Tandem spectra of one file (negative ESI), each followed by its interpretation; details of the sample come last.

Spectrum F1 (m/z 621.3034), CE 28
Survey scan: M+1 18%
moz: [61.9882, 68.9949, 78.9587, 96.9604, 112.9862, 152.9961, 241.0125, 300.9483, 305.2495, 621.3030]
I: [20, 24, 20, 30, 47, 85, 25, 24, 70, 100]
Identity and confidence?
Lipid: LPI 20:3 (C29H51O12P, [M-H]-). tR 243 s.
Peak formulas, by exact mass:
621.3030 C29H50O12P- (precursor)
305.2495 C20H33O2-
241.0125 C6H10O8P-
152.9961 C3H6O5P-
78.9587 O3P-

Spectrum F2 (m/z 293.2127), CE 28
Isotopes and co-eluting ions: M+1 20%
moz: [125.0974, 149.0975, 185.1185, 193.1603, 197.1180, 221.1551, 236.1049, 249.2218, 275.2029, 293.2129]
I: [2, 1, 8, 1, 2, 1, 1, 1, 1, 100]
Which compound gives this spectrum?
Ion formula C18H29O3-; adduct and structure open. Confidence 0.99. tR 246 s.
Peak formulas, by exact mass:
293.2129 C18H29O3- (precursor)
275.2029 C18H27O2- (loss of H2O)
249.2218 C17H29O- (loss of CO2)
221.1551 C14H21O2- (loss of C4H8O)
197.1180 C11H17O3- (loss of C7H12)
193.1603 C13H21O- (loss of C5H8O2)
185.1185 C10H17O3- (loss of C8H12)
149.0975 C10H13O- (loss of C8H16O2)
125.0974 C8H13O- (loss of C10H16O2)

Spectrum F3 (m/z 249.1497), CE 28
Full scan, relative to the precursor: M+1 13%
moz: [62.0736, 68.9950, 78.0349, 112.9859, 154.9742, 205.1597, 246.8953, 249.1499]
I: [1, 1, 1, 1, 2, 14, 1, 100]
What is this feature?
Ion formula C15H21O3-; adduct and structure open. Confidence 0.99. tR 244 s.
Peak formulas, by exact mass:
249.1499 C15H21O3- (precursor)
205.1597 C14H21O- (loss of CO2)

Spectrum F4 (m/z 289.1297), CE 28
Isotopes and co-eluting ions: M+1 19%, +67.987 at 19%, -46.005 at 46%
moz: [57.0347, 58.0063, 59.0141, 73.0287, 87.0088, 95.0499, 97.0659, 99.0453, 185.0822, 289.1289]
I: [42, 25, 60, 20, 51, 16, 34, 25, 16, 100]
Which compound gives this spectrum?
Tentative composition C13H21O7-. Confidence 0.73. tR 248 s.
Peak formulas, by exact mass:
289.1289 C13H21O7- (precursor)
185.0822 C9H13O4- (loss of C4H8O3)
99.0453 C5H7O2- (loss of C8H14O5)
97.0659 C6H9O- (loss of C7H12O6)
95.0499 C6H7O- (loss of C7H14O6)
87.0088 C3H3O3-
73.0287 C3H5O2-
59.0141 C2H3O2-
57.0347 C3H5O-

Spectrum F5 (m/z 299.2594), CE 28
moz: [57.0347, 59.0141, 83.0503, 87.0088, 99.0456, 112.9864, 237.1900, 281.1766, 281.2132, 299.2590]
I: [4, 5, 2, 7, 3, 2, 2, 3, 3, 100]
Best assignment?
Ion formula C18H35O3-; adduct and structure open. Confidence 0.94. tR 240 s.
Peak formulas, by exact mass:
299.2590 C18H35O3- (precursor)
99.0456 C5H7O2-
87.0088 C3H3O3-
83.0503 C5H7O-
59.0141 C2H3O2-
57.0347 C3H5O-

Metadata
Organism or sample type: Mus musculus
Acquired on: Thermo Q Exactive HF hybrid Orbitrap
Material: liver
Medium: standard chow diet
Study: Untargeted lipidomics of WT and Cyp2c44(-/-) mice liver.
